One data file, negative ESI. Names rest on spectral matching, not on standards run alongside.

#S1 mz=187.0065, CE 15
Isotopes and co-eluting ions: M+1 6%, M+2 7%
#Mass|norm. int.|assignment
107.0501|9999|C7H7O- (SO3 lost)
158.8933|2353|
160.8935|3293|
187.0092|1999|C7H7O4S- (precursor)
Result: C7H7O4S-; most likely C7H8O4S as [M-H]-. No structure assigned. Estimated probability 0.92. Elutes at 0.4 min.
Structure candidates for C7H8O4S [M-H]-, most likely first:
p-Cresol sulfate, Cc1ccc(OS(=O)(=O)O)cc1 0.36
o-cresol sulfate, Cc1ccccc1OS(=O)(=O)O 0.06
not listed 0.58

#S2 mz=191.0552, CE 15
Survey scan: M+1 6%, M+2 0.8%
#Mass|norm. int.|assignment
53.0508|141|
59.0145|123|C2H3O2- (C5H8O4 lost)
81.0353|146|C5H5O- (C2H6O5 lost)
82.0476|120|
85.0304|1365|C4H5O2- (C3H6O4 lost)
87.0098|191|C3H3O3- (C4H8O3 lost)
93.0339|1086|C6H5O- (CH6O5 lost)
99.0455|262|C5H7O2- (C2H4O4 lost)
108.0221|248|
109.0288|944|C6H5O2- (CH6O4 lost)
111.0445|196|C6H7O2- (CH4O4 lost)
113.8487|110|
127.0410|704|C6H7O3- (CH2O2 + H2O lost)
137.0236|128|
156.9898|149|
173.0413|204|
174.0482|123|
191.0549|9999|C7H11O6- (precursor)
Result: Tentative: Quinic acid (C7H12O6, [M-H]-), OC1(C(=O)O)CC(O)C(O)C(O)C1, or a close isomer. Elutes at 0.7 min.

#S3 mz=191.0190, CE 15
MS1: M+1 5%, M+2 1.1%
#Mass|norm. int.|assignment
67.0190|471|C4H3O- (C2H4O6 lost)
79.9588|276|
85.0298|1778|C4H5O2- (C2H2O5 lost)
87.0092|1919|C3H3O3- (C3H4O4 lost)
111.0088|9999|C5H3O3- (CH4O4 lost)
112.0120|599|
113.0241|220|
Result: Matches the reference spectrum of Citric acid. Formula C6H8O7, ion [M-H]-, structure O=C(O)CC(O)(CC(=O)O)C(=O)O. Elutes at 0.9 min.

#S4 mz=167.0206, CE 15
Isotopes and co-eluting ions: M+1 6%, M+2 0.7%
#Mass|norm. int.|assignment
50.9035|353|
69.0012|331|
69.0091|706|C2HN2O- (C3H2N2O2 lost)
78.0360|684|
80.9622|684|
96.0209|2890|C3H2N3O- (C2HNO2 lost)
96.0894|331|
97.0045|390|C3HN2O2- (C2H2N2O lost)
123.0048|1103|
123.0315|485|C4H3N4O- (CO2 lost)
124.0142|9999|C4H2N3O2- (HNCO lost)
125.0115|883|
125.0189|464|
136.9007|485|
146.0658|371|
167.0210|8461|C5H3N4O3- (precursor)
Result: Level 3: C5H4N4O3 | [M-H]- | Uric acid or isomer | [nH]1c(=O)[nH]c(=O)c2[nH]c(=O)[nH]c12. Elutes at 0.9 min.

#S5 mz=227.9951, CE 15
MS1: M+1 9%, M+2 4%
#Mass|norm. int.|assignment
92.0518|300|
120.0452|1753|C7H6NO- (CO4S lost)
147.0326|790|
148.0395|9999|C8H6NO2- (SO3 lost)
149.0436|827|
227.9952|778|C8H6NO5S- (precursor)
Result: C8H6NO5S-; most likely C8H7NO5S as [M-H]-. No structure assigned. Estimated probability 0.99. Elutes at 1.0 min.
Structure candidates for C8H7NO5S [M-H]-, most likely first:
(2-oxo-1,3-dihydroindol-5-yl) hydrogen sulfate, O=C1Cc2cc(OS(=O)(=O)O)ccc2N1 0.22
(5-hydroxy-1H-indol-6-yl) hydrogen sulfate, O=S(=O)(O)Oc1cc2[nH]ccc2cc1O 0.07
O=C1Cc2ccc(OS(=O)(=O)O)cc2N1 (in silico) 0.04
not listed 0.67

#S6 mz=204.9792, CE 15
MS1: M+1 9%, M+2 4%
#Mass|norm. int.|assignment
57.0345|366|
81.0358|256|
83.0125|1556|C4H3O2- (C2H2O4S lost)
84.0160|604|
85.0159|330|
95.0136|696|C5H3O2- (CH2O4S lost)
107.0330|458|
108.0199|348|
124.0390|696|
124.9904|641|
125.0238|9999|C6H5O3- (SO3 lost)
126.0299|311|
127.0419|348|
204.9791|293|C6H5O6S- (precursor)
Result: C6H5O6S-; most likely C6H6O6S as [M-H]-. No structure assigned. Likely class: Organic sulfuric acids and derivatives. Estimated probability 0.91. Elutes at 1.2 min.

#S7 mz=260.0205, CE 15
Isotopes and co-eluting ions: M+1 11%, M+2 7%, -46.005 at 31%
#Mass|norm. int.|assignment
72.0103|573|C2H2NO2- (C7H8O4S lost)
79.9561|600|
93.0348|1418|C6H5O- (C3H5NO5S lost)
107.0497|788|C7H7O- (C2H3NO5S lost)
119.0495|9999|C8H7O- (CH3NO5S lost)
120.0530|564|
121.0291|1249|C7H5O2- (C2H5NO4S lost)
135.0426|781|
150.0330|2666|
163.0396|2900|C9H7O3- (H3NO3S lost)
164.0344|922|C8H6NO3- (CH4O3S lost)
180.0658|8036|C9H10NO3- (SO3 lost)
181.0690|1047|
199.0063|4763|C8H7O4S- (CH3NO2 lost)
214.9997|1817|
244.0026|663|
260.0166|1231|
260.0221|1941|C9H10NO6S- (precursor)
Result: The ion is C9H10NO6S-. Estimated probability 1.00. Elutes at 1.2 min.

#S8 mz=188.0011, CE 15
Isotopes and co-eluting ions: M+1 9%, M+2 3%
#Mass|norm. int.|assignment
79.9562|428|
94.9833|208|
107.0391|763|
107.0511|255|
108.0216|2280|
108.0451|9999|C6H6NO- (SO3 lost)
108.8980|324|
109.0306|2313|C6H5O2- (HNO2S lost)
109.0506|740|
111.0453|312|
158.0901|230|
163.8927|255|
188.0027|682|C6H6NO4S- (precursor)
Result: C6H6NO4S-; most likely C6H7NO4S as [M-H]-. No structure assigned. Estimated probability 0.98. Elutes at 1.4 min.
Structure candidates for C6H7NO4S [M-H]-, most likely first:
2-aminophenol-4-sulfonic acid, Nc1cc(S(=O)(=O)O)ccc1O 0.07
Cc1ccc(OS(=O)(=O)O)cn1 (in silico) 0.03
not listed 0.90

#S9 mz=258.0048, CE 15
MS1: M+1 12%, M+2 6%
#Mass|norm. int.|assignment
100.0389|324|
118.0297|696|C7H4NO- (C2H4O5S lost)
131.0396|738|
132.0465|641|C8H6NO- (CH2O5S lost)
133.0542|400|
134.0603|2668|C8H8NO- (CO5S lost)
150.0551|696|C8H8NO2- (CO4S lost)
159.0343|622|
160.0402|699|C9H6NO2- (H2O4S lost)
162.0156|393|
163.0263|817|
163.0315|300|
178.0499|9999|C9H8NO3- (SO3 lost)
179.0507|662|
180.0665|352|
199.0699|324|
217.1200|586|
258.0056|1566|C9H8NO6S- (precursor)
Result: C9H8NO6S-; most likely C9H9NO6S as [M-H]-. No structure assigned. Estimated probability 0.94. Elutes at 1.6 min.

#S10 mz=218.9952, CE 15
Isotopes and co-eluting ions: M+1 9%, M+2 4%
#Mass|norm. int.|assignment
93.0345|467|C6H5O- (CH2O5S lost)
95.0162|425|
121.0306|849|C7H5O2- (H2O4S lost)
123.0087|7231|
124.0159|9999|
125.0210|509|
132.0437|297|
139.0402|2430|C7H7O3- (SO3 lost)
140.0422|504|
157.0764|1039|
218.9951|1798|C7H7O6S- (precursor)
Result: C7H7O6S-; most likely C7H8O6S as [M-H]-. No structure assigned. Estimated probability 0.97. Elutes at 1.7 min.
Structure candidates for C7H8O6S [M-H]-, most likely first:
Methylpyrogallol sulfate 1, COc1cccc(O)c1OS(=O)(=O)O 0.09
Methylpyrogallol sulfate 2, COc1cccc(OS(=O)(=O)O)c1O 0.07
2-methylpyrogallol sulfate, COc1c(O)cccc1OS(=O)(=O)O 0.04
not listed 0.80

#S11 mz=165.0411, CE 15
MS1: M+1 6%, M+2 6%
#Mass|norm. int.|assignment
79.0169|412|
79.0202|385|
94.0414|1792|C4H4N3- (C2HNO2 lost)
95.0444|165|
108.0202|961|C4H2N3O- (C2H3NO lost)
120.0448|313|
122.0359|7607|C5H4N3O- (HNCO lost)
123.0383|300|
124.0354|251|
124.0477|173|
150.0179|5253|
151.0133|159|
151.0240|202|
154.0290|152|
165.0414|9999|C6H5N4O2- (precursor)
Result: C6H5N4O2-; most likely C6H6N4O2 as [M-H]-. No structure assigned. Estimated probability 0.97. Elutes at 1.7 min.
Structure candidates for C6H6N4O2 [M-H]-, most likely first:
3-Methylxanthine, Cn1c(=O)[nH]c(=O)c2[nH]cnc21 0.40
7-methylxanthine, Cn1cnc2nc(O)nc(O)c21 0.06
4-methyl-1H-pyrazolo[4,5-d]pyrimidine-5,7-dione, Cn1c(=O)[nH]c(=O)c2[nH]ncc21 0.06
3-methyl-7,9-dihydropurine-6,8-dione, Cn1cnc(=O)c2[nH]c(=O)[nH]c21 0.05
not listed 0.43

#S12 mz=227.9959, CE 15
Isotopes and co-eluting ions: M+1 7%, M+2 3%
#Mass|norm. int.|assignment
92.0515|320|
107.0375|492|
120.0452|1302|C7H6NO- (CO4S lost)
147.0317|535|
148.0398|9999|C8H6NO2- (SO3 lost)
149.0431|959|
150.0553|2622|
227.9950|571|C8H6NO5S- (precursor)
Result: C8H6NO5S-; most likely C8H7NO5S as [M-H]-. No structure assigned. Estimated probability 0.98. Elutes at 1.8 min.
Structure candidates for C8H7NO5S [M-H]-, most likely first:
(2-oxo-1,3-dihydroindol-5-yl) hydrogen sulfate, O=C1Cc2cc(OS(=O)(=O)O)ccc2N1 0.22
(5-hydroxy-1H-indol-6-yl) hydrogen sulfate, O=S(=O)(O)Oc1cc2[nH]ccc2cc1O 0.07
O=C1Cc2ccc(OS(=O)(=O)O)cc2N1 (in silico) 0.04
not listed 0.67

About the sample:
Acquired on: Waters SYNAPT G2-S
